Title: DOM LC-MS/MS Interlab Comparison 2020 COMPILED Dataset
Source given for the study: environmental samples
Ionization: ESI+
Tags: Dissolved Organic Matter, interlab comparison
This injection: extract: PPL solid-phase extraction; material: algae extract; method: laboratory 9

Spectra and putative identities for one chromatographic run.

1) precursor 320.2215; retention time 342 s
69.0900 1
114.1278 1 C7H16N+
125.0959 1
134.0963 1 C9H12N+
242.1893 1
260.2005 1 C17H26NO+ (loss of C2H4O2)
270.1846 3 C18H24NO+ (loss of CH6O2)
271.1350 1
288.1955 22 C18H26NO2+ (loss of CH4O)
302.1211 1
302.1748 2
302.2111 15 C19H28NO2+ (loss of H2O)
302.2476 1
320.2213 100 C19H30NO3+ precursor
Interpretation: C19H30NO3+; most likely C19H29NO3 as [M+H]+. No structure assigned. Estimated probability 0.74.

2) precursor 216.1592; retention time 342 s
69.0705 5 C5H9+
79.0548 2
81.0704 6 C6H9+
83.0497 2
93.0703 5 C7H9+
95.0859 3
97.0652 4
97.1016 6 C7H13+
107.0858 4
111.1171 4 C8H15+
121.1013 31 C9H13+ (loss of C2H9NO3)
131.0855 3
138.1277 8 C9H16N+ (loss of C2H6O3)
139.1117 30 C9H15O+ (loss of C2H7NO2)
149.0960 9 C10H13O+ (loss of CH9NO2)
156.1382 10 C9H18NO+ (loss of C2H4O2)
166.1225 3
167.1065 4
170.1174 4
184.1331 100 C10H18NO2+ (loss of CH4O)
185.1170 3
216.1589 2 C11H22NO3+ precursor
Interpretation: C11H22NO3+; most likely C11H21NO3 as [M+H]+. No structure assigned. Class: Fatty Acyls. Estimated probability 1.00.

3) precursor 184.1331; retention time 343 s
67.0549 9 C5H7+
69.0705 26 C5H9+
72.0814 9 C4H10N+
79.0547 10 C6H7+
81.0704 27 C6H9+
86.0605 9 C4H8NO+ (loss of C6H10O)
93.0703 27 C7H9+ (loss of C3H9NO2)
95.0859 15 C7H11+ (loss of C3H7NO2)
97.0651 14 C6H9O+ (loss of C4H9NO)
97.1015 32 C7H13+ (loss of C3H5NO2)
100.0760 15 C5H10NO+ (loss of C5H8O)
107.0858 12 C8H11+ (loss of C2H7NO2)
111.1171 12 C8H15+ (loss of C2H3NO2)
121.1013 83 C9H13+ (loss of CH5NO2)
138.0912 10 C8H12NO+ (loss of C2H6O)
138.1276 42 C9H16N+ (loss of CH2O2)
139.1116 53 C9H15O+ (loss of CH3NO)
142.0497 10
149.0960 17 C10H13O+ (loss of H2O + NH3)
156.1018 17 C8H14NO2+ (loss of C2H4)
156.1381 25 C9H18NO+ (loss of CO)
184.1330 100 C10H18NO2+ precursor
Interpretation: Ion formula C10H18NO2+; adduct and structure open. Estimated probability 1.00. May be an in-source fragment of 2.

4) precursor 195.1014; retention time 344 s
68.9977 9 C3HO2+
81.0704 6 C6H9+
85.1017 8
93.0703 6 C7H9+
95.0859 3
107.0858 10 C8H11+ (loss of C3H4O3)
111.0443 5 C6H7O2+ (loss of C5H8O)
121.1013 7 C9H13+ (loss of C2H2O3)
125.0961 17 C8H13O+ (loss of C3H2O2)
135.0440 5 C8H7O2+ (loss of C3H8O)
135.0804 9 C9H11O+ (loss of C2H4O2)
135.1168 5
136.0473 9
137.0959 4 C9H13O+ (loss of C2H2O2)
138.0660 3
149.0960 8 C10H13O+ (loss of CH2O2)
153.0909 100 C9H13O2+ (loss of C2H2O)
159.1167 3
167.1066 4
177.0908 8 C11H13O2+ (loss of H2O)
177.1273 5
195.1015 36 C11H15O3+ precursor
Interpretation: Ion formula C11H15O3+; adduct and structure open. Estimated probability 1.00.

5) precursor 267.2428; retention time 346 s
81.0704 3 C6H9+
93.0703 3 C7H9+
95.0859 3 C7H11+
99.0444 2
107.0858 3 C8H11+
119.0856 3 C9H11+
121.1012 3 C9H13+
123.0806 3 C8H11O+
133.1011 2
137.0960 3 C9H13O+
147.0802 2
165.0910 4
165.1385 18 C10H17N2+
183.1015 10
189.1271 4
203.1431 2
207.1378 2
209.1171 2
231.1380 4
249.1484 7
249.2323 60 C16H29N2+ (loss of H2O)
267.2427 100 C16H31N2O+ precursor
Interpretation: Formula only (level 4): ion C16H31N2O+; adduct uncertain.

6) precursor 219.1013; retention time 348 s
119.0857 2
129.0698 2
131.0855 5 C10H11+ (loss of C3H4O3)
142.0776 20 C11H10+•
145.1011 4 C11H13+ (loss of C2H2O3)
157.1010 100 C12H13+ (loss of CH2O3)
159.0803 3
173.0960 17 C12H13O+ (loss of CH2O2)
175.1116 83 C12H15O+ (loss of CO2)
183.0803 8 C13H11O+ (loss of 2 H2O)
201.0908 94 C13H13O2+ (loss of H2O)
219.1013 56 C13H15O3+ precursor
Interpretation: C13H15O3+; most likely C13H14O3 as [M+H]+. No structure assigned. Estimated probability 0.71.

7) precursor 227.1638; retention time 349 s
67.0549 3
69.0705 2
71.0498 7 C4H7O+
83.0497 4
85.0653 5 C5H9O+
93.0703 6 C7H9+
95.0859 3
97.0652 2
107.0858 9 C8H11+
109.1014 100 C8H13+
121.1013 12 C9H13+
127.1118 23 C8H15O+
133.1012 17 C10H13+ (loss of C3H10O3)
135.0804 4
139.1116 2
147.1167 3
149.1324 25 C11H17+ (loss of C2H6O3)
151.1116 5 C10H15O+ (loss of C3H8O2)
167.1065 4 C10H15O2+ (loss of C3H8O)
173.1324 11 C13H17+ (loss of 3 H2O)
191.1429 19 C13H19O+ (loss of 2 H2O)
209.1535 9 C13H21O2+ (loss of H2O)
Interpretation: C13H23O3+; most likely C13H22O3 as [M+H]+. No structure assigned. Estimated probability 0.92.

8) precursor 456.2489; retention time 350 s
87.0444 3 C4H7O2+
229.1334 1
243.1121 2
257.1281 28 C15H17N2O2+
259.1438 1
272.1639 2 C17H22NO2+
285.1230 18 C16H17N2O3+
303.1335 28 C16H19N2O4+
317.1491 4 C17H21N2O4+
334.1790 2
362.1742 2
366.2065 2
376.1899 4 C24H26NO3+ (loss of CH8N2O2)
379.2008 1
393.2175 2
394.2009 53 C24H28NO4+ (loss of CH6N2O)
404.1854 3
411.2275 16 C24H31N2O4+ (loss of CH3NO)
421.2111 5
422.1958 9
439.2223 29 C25H31N2O5+ (loss of NH3)
456.2487 100 C25H34N3O5+ precursor
Interpretation: Ion formula C25H34N3O5+; adduct and structure open. Estimated probability 0.97.

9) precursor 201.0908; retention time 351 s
95.0859 7
105.0702 4 C8H9+ (loss of C5H4O2)
123.0805 6
128.9508 5
129.0698 5 C10H9+ (loss of C3H4O2)
129.9504 2
130.0778 5 C10H10+•
131.0855 11 C10H11+ (loss of C3H2O2)
135.9453 2
142.0776 6 C11H10+•
145.1010 4 C11H13+ (loss of C2O2)
146.9612 5
151.0753 5 C9H11O2+ (loss of C4H2)
155.0854 6 C12H11+ (loss of CH2O2)
157.0647 8 C11H9O+ (loss of C2H4O)
157.1010 4 C12H13+ (loss of CO2)
158.0726 4
159.1015 3
173.0959 45 C12H13O+ (loss of CO)
177.9562 2
183.0803 22 C13H11O+ (loss of H2O)
201.0908 100 C13H13O2+ precursor
Interpretation: Ion formula C13H13O2+; adduct and structure open. Estimated probability 1.00.

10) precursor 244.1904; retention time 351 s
71.0498 5 C4H7O+
83.0496 4 C5H7O+
85.0653 5 C5H9O+
93.0703 3
95.0859 3
97.0652 2
107.0859 7 C8H11+
109.1014 100 C8H13+
121.1013 9 C9H13+
127.1118 48 C8H15O+
130.1227 14
133.1011 14 C10H13+
135.0805 3
147.1166 3
149.1324 26 C11H17+ (loss of C2H9NO3)
151.1116 6 C10H15O+ (loss of C3H11NO2)
173.1323 11 C13H17+ (loss of H9NO3)
191.1428 33 C13H19O+ (loss of 2 H2O + NH3)
209.1534 56 C13H21O2+ (loss of H2O + NH3)
227.1640 5 C13H23O3+ (loss of NH3)
Interpretation: Ion formula C13H26NO3+; adduct and structure open. Estimated probability 1.00.

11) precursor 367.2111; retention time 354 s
81.0704 5 C6H9+
95.0860 5 C7H11+
107.0858 7 C8H11+
109.1014 6 C8H13+
119.0857 6 C9H11+
133.0649 6 C9H9O+
133.1012 4 C10H13+
145.1010 5 C11H13+
159.1169 5 C12H15+
161.0956 5 C11H13O+
175.1115 4 C12H15O+
189.1271 7 C13H17O+
257.1895 5 C18H25O+
275.2001 11 C18H27O2+ (loss of C2H4O4)
285.1845 15 C19H25O2+ (loss of CH6O4)
303.1950 51 C19H27O3+ (loss of CH2O2 + H2O)
319.1900 24 C19H27O4+ (loss of CH4O2)
321.2057 53 C19H29O4+ (loss of CH2O2)
331.1899 11 C20H27O4+ (loss of 2 H2O)
335.2323 5
349.2005 100 C20H29O5+ (loss of H2O)
367.2094 17 C20H31O6+ precursor
Interpretation: C20H31O6+; most likely C20H30O6 as [M+H]+. No structure assigned. Estimated probability 0.91.

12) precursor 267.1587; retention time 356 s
81.0704 8 C6H9+
93.0703 7 C7H9+
95.0859 9 C7H11+
99.0444 7 C5H7O2+
105.0701 7 C8H9+
107.0858 8 C8H11+
109.1014 100 C8H13+
111.0443 8 C6H7O2+
121.1013 8 C9H13+
127.1117 16 C8H15O+
147.0803 11 C10H11O+
161.1323 10 C12H17+
165.0908 11 C10H13O2+
183.1014 20 C10H15O3+ (loss of C5H8O)
189.1272 37 C13H17O+ (loss of C2H6O3)
193.0858 7 C11H13O3+ (loss of C4H10O)
207.1378 28 C13H19O2+ (loss of C2H4O2)
221.1534 14 C14H21O2+ (loss of CH2O2)
231.1377 14 C15H19O2+ (loss of 2 H2O)
249.1482 38 C15H21O3+ (loss of H2O)
249.2322 14
267.1586 32 C15H23O4+ precursor
Interpretation: Ion formula C15H23O4+; adduct and structure open. Estimated probability 1.00.

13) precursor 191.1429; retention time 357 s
71.0497 12 C4H7O+
93.0703 13 C7H9+ (loss of C6H10O)
95.0859 27 C7H11+ (loss of C6H8O)
97.0652 9 C6H9O+ (loss of C7H10)
105.0702 12 C8H9+ (loss of C5H10O)
105.9633 11
107.0858 16 C8H11+ (loss of C5H8O)
121.1013 35 C9H13+ (loss of C4H6O)
123.0805 14 C8H11O+ (loss of C5H8)
131.0855 20 C10H11+ (loss of C3H8O)
133.1011 30 C10H13+ (loss of C3H6O)
135.0804 39 C9H11O+ (loss of C4H8)
145.1011 23 C11H13+ (loss of C2H6O)
147.1167 29 C11H15+ (loss of C2H4O)
149.0960 11 C10H13O+ (loss of C3H6)
149.1324 38 C11H17+ (loss of C2H2O)
163.0752 12
163.0944 10
167.9769 12
173.0959 9
173.1324 48 C13H17+ (loss of H2O)
191.1428 100 C13H19O+ precursor
Interpretation: Ion formula C13H19O+; adduct and structure open. Estimated probability 1.00.

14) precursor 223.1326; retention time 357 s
85.0289 25 C4H5O2+
95.0495 30 C6H7O+
95.0859 8 C7H11+
107.0858 11 C8H11+
109.1014 8 C8H13+
111.0806 10 C7H11O+
119.0857 8 C9H11+
121.1013 13 C9H13+
123.0806 12 C8H11O+
135.0804 7 C9H11O+ (loss of C4H8O2)
135.1168 8 C10H15+ (loss of C3H4O3)
139.1116 13 C9H15O+ (loss of C4H4O2)
145.1012 10 C11H13+ (loss of C2H6O3)
159.1167 10 C12H15+ (loss of CH2O2 + H2O)
163.0752 11 C10H11O2+ (loss of C3H8O)
163.1116 34 C11H15O+ (loss of C2H4O2)
165.0909 10 C10H13O2+ (loss of C3H6O)
167.0701 19 C9H11O3+ (loss of C4H8)
177.1272 14 C12H17O+ (loss of CH2O2)
181.1220 8 C11H17O2+ (loss of C2H2O)
205.1222 28 C13H17O2+ (loss of H2O)
223.1327 100 C13H19O3+ precursor
Interpretation: C13H19O3+; most likely C13H18O3 as [M+H]+. No structure assigned. Estimated probability 0.84.

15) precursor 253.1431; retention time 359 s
81.0704 15 C6H9+
93.0703 13 C7H9+
95.0858 14 C7H11+
107.0858 23 C8H11+
109.1014 22 C8H13+
119.0856 16 C9H11+
121.1013 12 C9H13+
123.0441 87 C7H7O2+
133.1011 17 C10H13+
147.0802 20 C10H11O+
161.1323 28 C12H17+ (loss of C2H4O4)
171.1166 16 C13H15+ (loss of CH6O4)
175.1117 13 C12H15O+ (loss of C2H6O3)
189.1272 30 C13H17O+ (loss of CH2O2 + H2O)
193.1222 14 C12H17O2+ (loss of C2H4O2)
199.1116 15 C14H15O+ (loss of 3 H2O)
207.1377 24 C13H19O2+ (loss of CH2O2)
217.1222 21 C14H17O2+ (loss of 2 H2O)
221.2009 11
235.1326 49 C14H19O3+ (loss of H2O)
235.1690 12
253.1430 100 C14H21O4+ precursor
Interpretation: C14H21O4+; most likely C14H20O4 as [M+H]+. No structure assigned. Estimated probability 0.80.

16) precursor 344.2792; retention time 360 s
55.0550 11 C4H7+
67.0548 10 C5H7+
71.0861 74 C5H11+
81.0704 12 C6H9+
83.0860 18 C6H11+
93.0702 15 C7H9+
97.1016 66 C7H13+
99.0808 88 C6H11O+
107.0858 33 C8H11+
109.1014 12 C8H13+
125.0961 93 C8H13O+
128.1434 60
135.0803 22 C9H11O+
140.1431 9
151.1117 14 C10H15O+
153.0908 26 C9H13O2+
186.1486 17 C10H20NO2+
203.1275 100 C10H19O4+
226.1800 12 C13H24NO2+
277.2159 43 C18H29O2+ (loss of CH9NO2)
291.2313 11 C19H31O2+ (loss of 2 H2O + NH3)
344.2788 15 C19H38NO4+ precursor
Interpretation: Ion formula C19H38NO4+; adduct and structure open. Class: Fatty Acyls. Estimated probability 0.97.

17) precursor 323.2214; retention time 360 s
67.0549 27 C5H7+
81.0704 86 C6H9+
93.0703 38 C7H9+
95.0495 79 C6H7O+
95.0859 30 C7H11+
107.0858 33 C8H11+
109.0650 100 C7H9O+
109.1014 19 C8H13+
121.1012 23 C9H13+
123.0805 34 C8H11O+
125.0961 20 C8H13O+
135.1167 21 C10H15+
153.1273 21 C10H17O+
163.1115 21 C11H15O+
177.1272 22 C12H17O+
205.1219 20
241.1430 20
273.1843 35
291.1946 53
305.1736 21
305.2107 22 C19H29O3+ (loss of H2O)
323.2193 62 C19H31O4+ precursor
Interpretation: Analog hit: FA 18:3;O2 | [M+H-H2O]+ | delta +30.0106 | +CH2O. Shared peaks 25, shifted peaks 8. Ion formula C19H31O4+. The link is tentative.

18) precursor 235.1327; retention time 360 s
67.0549 7 C5H7+
81.0704 7 C6H9+
93.0703 9 C7H9+
95.0859 8 C7H11+
107.0858 16 C8H11+
109.1014 8 C8H13+
119.0857 10 C9H11+
123.0441 100 C7H7O2+
133.0648 7 C9H9O+
133.1011 9 C10H13+
137.0596 10 C8H9O2+ (loss of C6H10O)
147.0803 18 C10H11O+ (loss of C4H8O2)
151.0753 7 C9H11O2+ (loss of C5H8O)
161.1323 19 C12H17+ (loss of C2H2O3)
171.1167 9 C13H15+ (loss of CH2O2 + H2O)
175.0753 8 C11H11O2+ (loss of C3H8O)
175.1116 7 C12H15O+ (loss of C2H4O2)
189.1272 17 C13H17O+ (loss of CH2O2)
211.9270 17
217.0857 8
217.1222 21 C14H17O2+ (loss of H2O)
235.1326 27 C14H19O3+ precursor
Interpretation: Ion formula C14H19O3+; adduct and structure open. Estimated probability 1.00. Co-elutes with 15, which gives this ion as a fragment: possibly formed in the source.

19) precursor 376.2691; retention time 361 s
57.0342 17 C3H5O+
69.0705 18 C5H9+
81.0704 46 C6H9+
95.0858 18 C7H11+
97.0652 26 C6H9O+
99.0808 19 C6H11O+
105.0702 15 C8H9+
107.0858 19 C8H11+
109.0651 49 C7H9O+
109.1014 17 C8H13+
121.1014 19 C9H13+
123.0805 17 C8H11O+
125.0961 19 C8H13O+
147.1169 19 C11H15+
165.1274 15 C11H17O+
193.1222 29 C12H17O2+
203.1275 15 C10H19O4+
225.1479 21
273.1842 17 C18H25O2+
291.1951 37 C18H27O3+ (loss of CH11NO3)
305.2106 37 C19H29O3+ (loss of H9NO3)
323.2213 100 C19H31O4+ (loss of 2 H2O + NH3)
Interpretation: C19H38NO6+; most likely C19H34O6 as [M+NH4]+. No structure assigned. Estimated probability 0.96.

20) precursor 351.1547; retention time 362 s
93.0702 4
95.0860 5 C7H11+
99.0443 4
107.0858 4
109.1014 4 C8H13+
113.0598 3
121.1012 3
125.0960 3
133.1012 3
137.0958 4
162.0548 65 C9H8NO2+
163.1115 3
164.0703 4 C9H10NO2+
179.0815 3
180.0654 5 C9H10NO3+
190.0497 33 C10H8NO3+
207.0763 100 C10H11N2O3+
208.0603 85 C10H10NO4+
222.0759 64 C11H12NO4+
233.0555 17 C11H9N2O4+
291.1336 3
319.1286 53 C16H19N2O5+ (loss of CH4O)
Interpretation: Best ion formula, uncertain: C17H23N2O6+. Estimated probability 0.84.

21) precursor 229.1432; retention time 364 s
67.0549 16 C5H7+
71.0498 6 C4H7O+
81.0704 18 C6H9+
83.0861 6 C6H11+
91.0546 6 C7H7+
95.0859 8 C7H11+
105.0701 9 C8H9+
107.0857 7 C8H11+
109.0651 7 C7H9O+
109.1014 29 C8H13+
119.0857 13 C9H11+
121.1012 10 C9H13+
123.1169 15 C9H15+
133.1010 7 C10H13+ (loss of C2H8O4)
147.1167 60 C11H15+ (loss of CH6O4)
157.1011 13 C12H13+ (loss of H8O4)
165.1272 32 C11H17O+ (loss of CH2O2 + H2O)
173.1171 8
175.1116 16 C12H15O+ (loss of 3 H2O)
193.1222 6 C12H17O2+ (loss of 2 H2O)
211.1329 8
229.1432 100 C12H21O4+ precursor
Interpretation: Level 3: C12H20O4 | [M+H]+ | FA 12:2;O2 or isomer. The places of the oxygens and of any double bond are not determined.

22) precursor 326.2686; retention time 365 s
55.0550 1
68.9237 1
69.0705 1
81.0704 1
83.0860 1 C6H11+
95.0859 1
100.1124 26 C6H14N+
109.1015 2 C8H13+
114.1279 1
125.0962 1
137.0961 1
140.1432 1
154.1225 9 C9H16NO+
186.1487 16 C10H20NO2+
236.2008 1 C15H26NO+ (loss of C4H10O2)
268.2268 29 C16H30NO2+ (loss of C3H6O)
308.1852 1
326.2685 100 C19H36NO3+ precursor
Interpretation: Ion formula C19H36NO3+; adduct and structure open. Estimated probability 0.99.

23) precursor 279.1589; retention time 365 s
81.0704 15 C6H9+
93.0703 14 C7H9+
95.0495 23 C6H7O+
107.0859 16 C8H11+
109.0650 15 C7H9O+
121.1013 26 C9H13+
135.1168 15 C10H15+
141.0545 32 C7H9O3+
145.1010 17 C11H13+
149.0233 43 C8H5O3+
149.0960 34 C10H13O+
159.1166 15 C12H15+
173.1324 14 C13H17+
187.1115 20 C13H15O+ (loss of C3H8O3)
201.1271 29 C14H17O+ (loss of C2H6O3)
215.1429 13 C15H19O+ (loss of CH2O2 + H2O)
219.1377 24 C14H19O2+ (loss of C2H4O2)
229.1220 27 C15H17O2+ (loss of CH6O2)
233.1531 26 C15H21O2+ (loss of CH2O2)
247.1326 15 C15H19O3+ (loss of CH4O)
261.1481 33 C16H21O3+ (loss of H2O)
279.1580 100 C16H23O4+ precursor
Interpretation: C16H23O4+; most likely C16H22O4 as [M+H]+. No structure assigned. Estimated probability 0.84.

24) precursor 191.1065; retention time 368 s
59.0499 4 C3H7O+
71.0498 5 C4H7O+
93.0703 4 C7H9+ (loss of C5H6O2)
95.0496 10 C6H7O+ (loss of C6H8O)
95.0859 8 C7H11+ (loss of C5H4O2)
97.0652 12 C6H9O+ (loss of C6H6O)
105.0702 5 C8H9+ (loss of C4H6O2)
107.0494 39 C7H7O+ (loss of C5H8O)
107.0858 15 C8H11+ (loss of C4H4O2)
109.0650 5 C7H9O+ (loss of C5H6O)
121.1013 12 C9H13+ (loss of C3H2O2)
131.0855 9 C10H11+ (loss of C2H4O2)
133.1012 9 C10H13+ (loss of C2H2O2)
135.0804 100 C9H11O+ (loss of C3H4O)
145.1011 10 C11H13+ (loss of CH2O2)
147.1167 8 C11H15+ (loss of CO2)
149.0960 7 C10H13O+ (loss of C2H2O)
149.1324 6
163.1116 8 C11H15O+ (loss of CO)
173.0960 17 C12H13O+ (loss of H2O)
173.1324 24
191.1066 26 C12H15O2+ precursor
Interpretation: Ion formula C12H15O2+; adduct and structure open. Estimated probability 0.99.

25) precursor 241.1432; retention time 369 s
67.0549 22 C5H7+
81.0704 20 C6H9+
83.0497 25 C5H7O+
93.0703 22 C7H9+
95.0860 21 C7H11+
99.0444 52 C5H7O2+
107.0858 26 C8H11+
109.1015 33 C8H13+
111.0443 84 C6H7O2+
111.0807 27 C7H11O+
121.1013 40 C9H13+
135.1168 36 C10H15+
145.1011 32 C11H13+ (loss of C2H8O4)
153.1273 77 C10H17O+ (loss of C3H4O3)
163.1116 92 C11H15O+ (loss of C2H6O3)
173.0959 24 C12H13O+ (loss of CH8O3)
181.1221 91 C11H17O2+ (loss of C2H4O2)
191.1065 86 C12H15O2+ (loss of CH6O2)
195.1380 21 C12H19O2+ (loss of CH2O2)
209.1173 30 C12H17O3+ (loss of CH4O)
227.1275 100 C12H19O4+ (loss of CH2)
241.1429 27 C13H21O4+ precursor
Interpretation: C13H21O4+; most likely C13H20O4 as [M+H]+. No structure assigned. Estimated probability 0.70.
Possible structures for C13H20O4 [M+H]+ (probability): methyl 7-(3-hydroxy-5-oxocyclopenten-1-yl)heptanoate, COC(=O)CCCCCCC1=CC(O)CC1=O, p=9% | methyl 7-(2,5-dioxocyclopentyl)heptanoate, COC(=O)CCCCCCC1C(=O)CCC1=O, p=9% | methyl 7-(2-methyl-5-oxo-2H-furan-4-yl)heptanoate, COC(=O)CCCCCCC1=CC(C)OC1=O, p=4% | methyl 7-(4-hydroxy-5-oxocyclopenten-1-yl)heptanoate, COC(=O)CCCCCCC1=CCC(O)C1=O, p=4% | not listed, p=74%
